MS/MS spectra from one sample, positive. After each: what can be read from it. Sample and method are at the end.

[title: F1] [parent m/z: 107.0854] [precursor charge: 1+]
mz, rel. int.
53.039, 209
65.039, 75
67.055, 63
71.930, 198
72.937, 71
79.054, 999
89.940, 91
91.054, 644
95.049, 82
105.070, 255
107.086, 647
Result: The ion is C8H11+. Estimated probability 1.00. RT 0.8 min.
Fragment ions: 53.039: C4H5+; 65.039: C5H5+; 67.055: C5H7+; 79.054: C6H7+; 91.054: C7H7+; 107.086: precursor

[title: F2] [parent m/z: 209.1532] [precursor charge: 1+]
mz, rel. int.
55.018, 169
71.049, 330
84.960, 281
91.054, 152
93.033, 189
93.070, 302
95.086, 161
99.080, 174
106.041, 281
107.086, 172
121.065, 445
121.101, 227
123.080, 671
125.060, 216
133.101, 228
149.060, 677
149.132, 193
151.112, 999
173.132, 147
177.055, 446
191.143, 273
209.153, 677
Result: The ion is C13H21O2+. Estimated probability 1.00. RT 3.0 min.
Fragment ions: 55.018: C3H3O+; 71.049: C4H7O+; 91.054: C7H7+; 93.033: C6H5O+; 93.070: C7H9+; 95.086: C7H11+; 99.080: C6H11O+; 106.041: C7H6O+•; 107.086: C8H11+; 121.065: C8H9O+; 121.101: C9H13+; 123.080: C8H11O+; 125.060: C7H9O2+; 133.101: C10H13+; 149.132: C11H17+; 151.112: C10H15O+; 173.132: C13H17+; 191.143: C13H19O+; 209.153: precursor

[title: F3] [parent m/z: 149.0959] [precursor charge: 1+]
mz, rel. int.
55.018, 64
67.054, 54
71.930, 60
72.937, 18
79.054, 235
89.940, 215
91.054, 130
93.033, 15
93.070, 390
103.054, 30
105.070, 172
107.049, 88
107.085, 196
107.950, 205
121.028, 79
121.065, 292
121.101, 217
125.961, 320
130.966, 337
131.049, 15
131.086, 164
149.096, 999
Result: The ion is C10H13O+. Estimated probability 0.96. RT 2.6 min.
Fragment ions: 55.018: C3H3O+; 67.054: C5H7+; 79.054: C6H7+; 91.054: C7H7+; 93.070: C7H9+; 103.054: C8H7+; 105.070: C8H9+; 107.049: C7H7O+; 107.085: C8H11+; 121.065: C8H9O+; 121.101: C9H13+; 131.086: C10H11+; 149.096: precursor

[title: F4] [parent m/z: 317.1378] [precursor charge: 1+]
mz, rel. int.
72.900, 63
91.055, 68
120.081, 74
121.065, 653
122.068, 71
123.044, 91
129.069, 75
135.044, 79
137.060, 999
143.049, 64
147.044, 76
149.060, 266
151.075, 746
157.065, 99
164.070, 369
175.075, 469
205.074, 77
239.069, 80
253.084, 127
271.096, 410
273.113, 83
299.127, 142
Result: Ion C18H21O5+, likely [M+H]+ of C18H20O5; structure open. Estimated probability 0.91. RT 3.0 min.
Fragment ions: 91.055: C7H7+; 121.065: C8H9O+; 123.044: C7H7O2+; 129.069: C10H9+; 135.044: C8H7O2+; 137.060: C8H9O2+; 143.049: C10H7O+; 147.044: C9H7O2+; 149.060: C9H9O2+; 151.075: C9H11O2+; 157.065: C11H9O+; 175.075: C11H11O2+; 271.096: C16H15O4+; 273.113: C16H17O4+; 299.127: C18H19O4+

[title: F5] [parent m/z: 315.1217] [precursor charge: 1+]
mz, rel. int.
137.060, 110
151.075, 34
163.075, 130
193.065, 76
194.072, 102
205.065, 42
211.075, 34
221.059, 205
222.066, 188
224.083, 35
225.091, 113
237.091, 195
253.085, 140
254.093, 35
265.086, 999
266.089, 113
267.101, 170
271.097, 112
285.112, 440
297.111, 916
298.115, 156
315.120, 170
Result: The ion is C18H19O5+. Estimated probability 1.00. RT 2.7 min.
Fragment ions: 137.060: C8H9O2+; 163.075: C10H11O2+; 193.065: C14H9O+; 194.072: C14H10O+•; 205.065: C15H9O+; 221.059: C15H9O2+; 225.091: C15H13O2+; 237.091: C16H13O2+; 253.085: C16H13O3+; 265.086: C17H13O3+; 267.101: C17H15O3+; 271.097: C16H15O4+; 285.112: C17H17O4+; 297.111: C18H17O4+; 315.120: precursor

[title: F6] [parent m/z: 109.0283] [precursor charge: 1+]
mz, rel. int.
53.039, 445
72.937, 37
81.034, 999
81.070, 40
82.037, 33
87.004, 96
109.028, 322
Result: The ion is C6H5O2+. Estimated probability 1.00. RT 0.5 min.
Fragment ions: 53.039: C4H5+; 81.034: C5H5O+; 109.028: precursor
Structure candidates, most likely first: 1,4-benzoquinone, O=C1C=CC(=O)C=C1 as [M+H]+ 27%; 5-Hydroxymethyl-2-furancarboxaldehyde, O=Cc1ccc(CO)o1 as [M+H-H2O]+ 10%; 1,2-Benzoquinone, O=C1C=CC=CC1=O as [M+H]+ 6%; other 57%

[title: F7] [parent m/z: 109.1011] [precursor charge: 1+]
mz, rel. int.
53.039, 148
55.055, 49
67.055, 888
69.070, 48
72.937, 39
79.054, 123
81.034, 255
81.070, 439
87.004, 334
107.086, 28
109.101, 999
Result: The ion is C8H13+. Estimated probability 1.00. RT 2.2 min.
Fragment ions: 53.039: C4H5+; 55.055: C4H7+; 67.055: C5H7+; 69.070: C5H9+; 79.054: C6H7+; 81.070: C6H9+; 109.101: precursor

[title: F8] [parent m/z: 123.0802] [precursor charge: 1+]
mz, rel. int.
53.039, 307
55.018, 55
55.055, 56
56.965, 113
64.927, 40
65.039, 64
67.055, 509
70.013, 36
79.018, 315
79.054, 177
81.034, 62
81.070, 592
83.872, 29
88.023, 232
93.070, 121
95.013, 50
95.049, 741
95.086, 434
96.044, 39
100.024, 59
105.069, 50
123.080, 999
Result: The ion is C8H11O+. Estimated probability 1.00. RT 2.7 min.
Fragment ions: 53.039: C4H5+; 55.018: C3H3O+; 55.055: C4H7+; 65.039: C5H5+; 67.055: C5H7+; 79.018: C5H3O+; 79.054: C6H7+; 81.034: C5H5O+; 81.070: C6H9+; 93.070: C7H9+; 95.049: C6H7O+; 95.086: C7H11+; 105.069: C8H9+; 123.080: precursor

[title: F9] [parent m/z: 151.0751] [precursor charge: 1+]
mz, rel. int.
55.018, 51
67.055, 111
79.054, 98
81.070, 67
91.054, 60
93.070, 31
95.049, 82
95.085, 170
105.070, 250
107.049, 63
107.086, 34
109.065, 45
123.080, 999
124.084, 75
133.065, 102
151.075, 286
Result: The ion is C9H11O2+. Estimated probability 1.00. RT 2.2 min.
Fragment ions: 55.018: C3H3O+; 67.055: C5H7+; 79.054: C6H7+; 81.070: C6H9+; 91.054: C7H7+; 95.049: C6H7O+; 95.085: C7H11+; 105.070: C8H9+; 107.049: C7H7O+; 109.065: C7H9O+; 123.080: C8H11O+; 133.065: C9H9O+; 151.075: precursor
Structure candidates for C9H12O3 [M+H-H2O]+, most likely first: 4-(cyclopenten-1-yl)-4-oxobutanoic acid, O=C(O)CCC(=O)C1=CCCC1 12%; 3-(4-oxocyclohex-2-en-1-yl)propanoic acid, O=C(O)CCC1C=CC(=O)CC1 8%; other 80%

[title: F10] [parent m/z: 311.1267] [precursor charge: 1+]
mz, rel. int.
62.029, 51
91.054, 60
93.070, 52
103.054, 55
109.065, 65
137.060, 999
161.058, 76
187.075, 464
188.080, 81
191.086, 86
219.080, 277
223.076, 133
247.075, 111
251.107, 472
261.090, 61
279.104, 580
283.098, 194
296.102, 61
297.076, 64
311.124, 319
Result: The ion is C19H19O4+. Estimated probability 0.99. RT 3.0 min.
Fragment ions: 91.054: C7H7+; 93.070: C7H9+; 103.054: C8H7+; 109.065: C7H9O+; 137.060: C8H9O2+; 187.075: C12H11O2+; 191.086: C15H11+; 219.080: C16H11O+; 223.076: C15H11O2+; 247.075: C17H11O2+; 251.107: C17H15O2+; 261.090: C18H13O2+; 311.124: precursor
Structure candidates for C19H20O5 [M+H-H2O]+, most likely first: COc1cc(C2COc3c(OC)cc(C=CCO)cc32)ccc1O 8%; COc1cc(C2Oc3ccc(C=CCO)cc3C2OC)ccc1O 3%; other 89%

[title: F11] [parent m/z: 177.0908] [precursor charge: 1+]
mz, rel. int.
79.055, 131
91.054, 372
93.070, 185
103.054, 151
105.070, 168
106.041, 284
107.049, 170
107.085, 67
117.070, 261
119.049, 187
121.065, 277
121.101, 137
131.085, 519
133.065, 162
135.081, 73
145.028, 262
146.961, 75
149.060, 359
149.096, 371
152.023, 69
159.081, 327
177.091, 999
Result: The ion is C11H13O2+. Estimated probability 1.00. RT 2.8 min.
Fragment ions: 79.055: C6H7+; 91.054: C7H7+; 93.070: C7H9+; 103.054: C8H7+; 105.070: C8H9+; 106.041: C7H6O+•; 107.049: C7H7O+; 107.085: C8H11+; 117.070: C9H9+; 119.049: C8H7O+; 121.065: C8H9O+; 121.101: C9H13+; 131.085: C10H11+; 133.065: C9H9O+; 135.081: C9H11O+; 149.060: C9H9O2+; 149.096: C10H13O+; 159.081: C11H11O+; 177.091: precursor

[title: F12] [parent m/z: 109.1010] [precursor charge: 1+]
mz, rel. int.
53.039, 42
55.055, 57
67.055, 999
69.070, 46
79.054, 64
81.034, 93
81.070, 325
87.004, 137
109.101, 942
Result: The ion is C8H13+. Estimated probability 1.00. RT 3.0 min.
Fragment ions: 53.039: C4H5+; 55.055: C4H7+; 67.055: C5H7+; 69.070: C5H9+; 79.054: C6H7+; 81.070: C6H9+; 109.101: precursor

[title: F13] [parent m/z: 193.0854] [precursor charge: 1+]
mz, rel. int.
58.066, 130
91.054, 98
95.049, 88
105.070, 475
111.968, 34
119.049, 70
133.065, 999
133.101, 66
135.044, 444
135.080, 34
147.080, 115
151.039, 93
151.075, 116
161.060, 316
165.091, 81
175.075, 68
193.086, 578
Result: The ion is C11H13O3+. Estimated probability 1.00. RT 2.3 min.
Fragment ions: 91.054: C7H7+; 95.049: C6H7O+; 105.070: C8H9+; 119.049: C8H7O+; 133.065: C9H9O+; 135.044: C8H7O2+; 147.080: C10H11O+; 151.039: C8H7O3+; 151.075: C9H11O2+; 161.060: C10H9O2+; 165.091: C10H13O2+; 175.075: C11H11O2+; 193.086: precursor

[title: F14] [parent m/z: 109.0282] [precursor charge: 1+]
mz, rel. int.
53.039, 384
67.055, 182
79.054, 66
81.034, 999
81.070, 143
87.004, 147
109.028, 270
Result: The ion is C6H5O2+. Estimated probability 1.00. RT 2.4 min.
Fragment ions: 53.039: C4H5+; 81.034: C5H5O+; 109.028: precursor
Structure candidates, most likely first: 1,4-benzoquinone, O=C1C=CC(=O)C=C1 as [M+H]+ 27%; 5-Hydroxymethyl-2-furancarboxaldehyde, O=Cc1ccc(CO)o1 as [M+H-H2O]+ 10%; 1,2-Benzoquinone, O=C1C=CC=CC1=O as [M+H]+ 6%; other 57%

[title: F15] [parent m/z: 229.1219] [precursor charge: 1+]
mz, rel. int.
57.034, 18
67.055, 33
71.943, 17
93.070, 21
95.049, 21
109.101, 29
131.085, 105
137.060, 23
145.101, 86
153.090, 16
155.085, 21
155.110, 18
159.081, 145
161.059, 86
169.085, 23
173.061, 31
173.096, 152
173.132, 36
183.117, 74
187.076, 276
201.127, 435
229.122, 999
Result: The ion is C15H17O2+. Estimated probability 1.00. RT 2.9 min.
Fragment ions: 57.034: C3H5O+; 67.055: C5H7+; 93.070: C7H9+; 95.049: C6H7O+; 109.101: C8H13+; 131.085: C10H11+; 137.060: C8H9O2+; 145.101: C11H13+; 155.085: C12H11+; 159.081: C11H11O+; 161.059: C10H9O2+; 173.061: C11H9O2+; 173.096: C12H13O+; 173.132: C13H17+; 183.117: C14H15+; 187.076: C12H11O2+; 201.127: C14H17O+; 229.122: precursor

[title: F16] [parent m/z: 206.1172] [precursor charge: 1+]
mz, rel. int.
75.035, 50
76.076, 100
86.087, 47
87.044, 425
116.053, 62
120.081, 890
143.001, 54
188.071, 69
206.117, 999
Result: The ion is C12H16NO2+. Estimated probability 0.98. RT 0.6 min.
Fragment ions: 76.076: C3H10NO+; 87.044: C4H7O2+; 120.081: C8H10N+; 206.117: precursor

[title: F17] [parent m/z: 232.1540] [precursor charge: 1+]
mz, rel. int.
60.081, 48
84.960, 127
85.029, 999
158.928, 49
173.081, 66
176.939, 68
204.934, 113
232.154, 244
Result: CAR 4:0, C11H21NO4, [M+H]+; acylcarnitine by its class-specific fragments. RT 0.6 min.
Fragment ions: 60.081: C3H10N+; 85.029: C4H5O2+; 173.081: C8H13O4+; 232.154: precursor

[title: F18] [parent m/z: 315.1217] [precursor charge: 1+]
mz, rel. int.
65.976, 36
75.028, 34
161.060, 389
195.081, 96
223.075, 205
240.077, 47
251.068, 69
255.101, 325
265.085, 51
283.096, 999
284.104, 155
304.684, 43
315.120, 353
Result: Ion C18H19O5+; neutral C18H18O5, RDBE 10; structure open. RT 1.8 min.
Fragment ions: 161.060: C10H9O2+; 195.081: C14H11O+; 223.075: C15H11O2+; 255.101: C16H15O3+; 265.085: C17H13O3+; 283.096: C17H15O4+; 284.104: C17H16O4+•; 315.120: precursor

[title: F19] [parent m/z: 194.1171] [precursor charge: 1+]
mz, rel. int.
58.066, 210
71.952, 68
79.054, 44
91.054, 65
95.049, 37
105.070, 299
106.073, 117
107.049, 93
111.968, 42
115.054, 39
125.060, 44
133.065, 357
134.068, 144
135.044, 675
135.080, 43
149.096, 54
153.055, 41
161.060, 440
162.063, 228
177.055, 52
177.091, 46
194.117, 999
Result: The ion is C11H16NO2+. Estimated probability 0.94. RT 2.7 min.
Fragment ions: 58.066: C3H8N+; 79.054: C6H7+; 91.054: C7H7+; 95.049: C6H7O+; 105.070: C8H9+; 107.049: C7H7O+; 115.054: C9H7+; 125.060: C7H9O2+; 133.065: C9H9O+; 135.044: C8H7O2+; 135.080: C9H11O+; 149.096: C10H13O+; 177.091: C11H13O2+; 194.117: precursor

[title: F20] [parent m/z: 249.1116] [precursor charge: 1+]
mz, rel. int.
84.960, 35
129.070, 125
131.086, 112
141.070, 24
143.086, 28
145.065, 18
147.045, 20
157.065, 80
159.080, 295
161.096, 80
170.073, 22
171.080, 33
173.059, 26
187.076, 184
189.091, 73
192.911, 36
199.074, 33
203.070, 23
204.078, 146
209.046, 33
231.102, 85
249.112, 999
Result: The ion is C14H17O4+. Estimated probability 1.00. RT 2.5 min.
Fragment ions: 129.070: C10H9+; 131.086: C10H11+; 141.070: C11H9+; 143.086: C11H11+; 145.065: C10H9O+; 157.065: C11H9O+; 159.080: C11H11O+; 161.096: C11H13O+; 171.080: C12H11O+; 173.059: C11H9O2+; 187.076: C12H11O2+; 189.091: C12H13O2+; 203.070: C12H11O3+; 204.078: C12H12O3+•; 231.102: C14H15O3+; 249.112: precursor

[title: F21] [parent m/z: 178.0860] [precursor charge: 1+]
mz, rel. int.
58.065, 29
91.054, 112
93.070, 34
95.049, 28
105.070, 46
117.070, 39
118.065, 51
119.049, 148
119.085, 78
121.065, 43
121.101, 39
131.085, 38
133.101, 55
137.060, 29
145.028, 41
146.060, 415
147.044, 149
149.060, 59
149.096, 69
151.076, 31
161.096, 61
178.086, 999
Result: The ion is C10H12NO2+. Estimated probability 0.93. RT 3.1 min.
Fragment ions: 58.065: C3H8N+; 91.054: C7H7+; 93.070: C7H9+; 95.049: C6H7O+; 105.070: C8H9+; 117.070: C9H9+; 118.065: C8H8N+; 119.049: C8H7O+; 119.085: C9H11+; 121.065: C8H9O+; 137.060: C8H9O2+; 146.060: C9H8NO+; 147.044: C9H7O2+; 149.060: C9H9O2+; 151.076: C9H11O2+; 178.086: precursor

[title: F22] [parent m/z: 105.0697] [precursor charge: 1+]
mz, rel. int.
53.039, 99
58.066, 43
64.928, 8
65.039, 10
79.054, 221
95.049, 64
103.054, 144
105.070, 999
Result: The ion is C8H9+. Estimated probability 1.00. RT 2.4 min.
Fragment ions: 53.039: C4H5+; 65.039: C5H5+; 79.054: C6H7+; 105.070: precursor

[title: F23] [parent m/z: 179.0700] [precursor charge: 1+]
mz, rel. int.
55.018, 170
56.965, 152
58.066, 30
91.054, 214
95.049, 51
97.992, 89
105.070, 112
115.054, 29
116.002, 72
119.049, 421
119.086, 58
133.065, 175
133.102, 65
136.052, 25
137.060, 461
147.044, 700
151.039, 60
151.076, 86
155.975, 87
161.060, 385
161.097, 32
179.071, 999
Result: Formula C10H10O3, ion [M+H]+. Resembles Coniferyl aldehyde (COc1cc(C=CC=O)ccc1O) but not peak for peak; possibly an isomer. Class: Benzenoids / Phenols. RT 2.5 min.
Fragment ions: 55.018: C3H3O+; 91.054: C7H7+; 95.049: C6H7O+; 105.070: C8H9+; 115.054: C9H7+; 119.049: C8H7O+; 133.065: C9H9O+; 137.060: C8H9O2+; 147.044: C9H7O2+; 151.039: C8H7O3+; 151.076: C9H11O2+; 161.060: C10H9O2+; 179.071: precursor

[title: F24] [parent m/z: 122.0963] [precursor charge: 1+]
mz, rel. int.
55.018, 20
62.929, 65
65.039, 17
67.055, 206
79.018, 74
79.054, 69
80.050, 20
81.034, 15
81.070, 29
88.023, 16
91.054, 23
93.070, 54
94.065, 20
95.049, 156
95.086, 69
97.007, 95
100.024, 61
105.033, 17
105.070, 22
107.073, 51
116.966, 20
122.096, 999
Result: The ion is C8H12N+. Estimated probability 0.94. RT 0.5 min.
Fragment ions: 65.039: C5H5+; 67.055: C5H7+; 79.054: C6H7+; 80.050: C5H6N+; 81.070: C6H9+; 91.054: C7H7+; 93.070: C7H9+; 94.065: C6H8N+; 95.086: C7H11+; 105.070: C8H9+; 107.073: C7H9N+•; 122.096: precursor

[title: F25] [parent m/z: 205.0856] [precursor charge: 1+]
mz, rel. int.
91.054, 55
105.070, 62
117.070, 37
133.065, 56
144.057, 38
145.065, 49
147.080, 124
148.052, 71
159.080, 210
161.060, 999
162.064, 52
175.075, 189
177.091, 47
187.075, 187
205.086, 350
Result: The ion is C12H13O3+. Estimated probability 1.00. RT 2.5 min.
Fragment ions: 91.054: C7H7+; 105.070: C8H9+; 133.065: C9H9O+; 145.065: C10H9O+; 147.080: C10H11O+; 159.080: C11H11O+; 161.060: C10H9O2+; 175.075: C11H11O2+; 177.091: C11H13O2+; 187.075: C12H11O2+; 205.086: precursor

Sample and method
MS platform: Q Exactive
Preparation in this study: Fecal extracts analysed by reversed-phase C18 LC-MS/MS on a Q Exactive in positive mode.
Run type: medium control
Project: ONR Primary - Rat - fecal
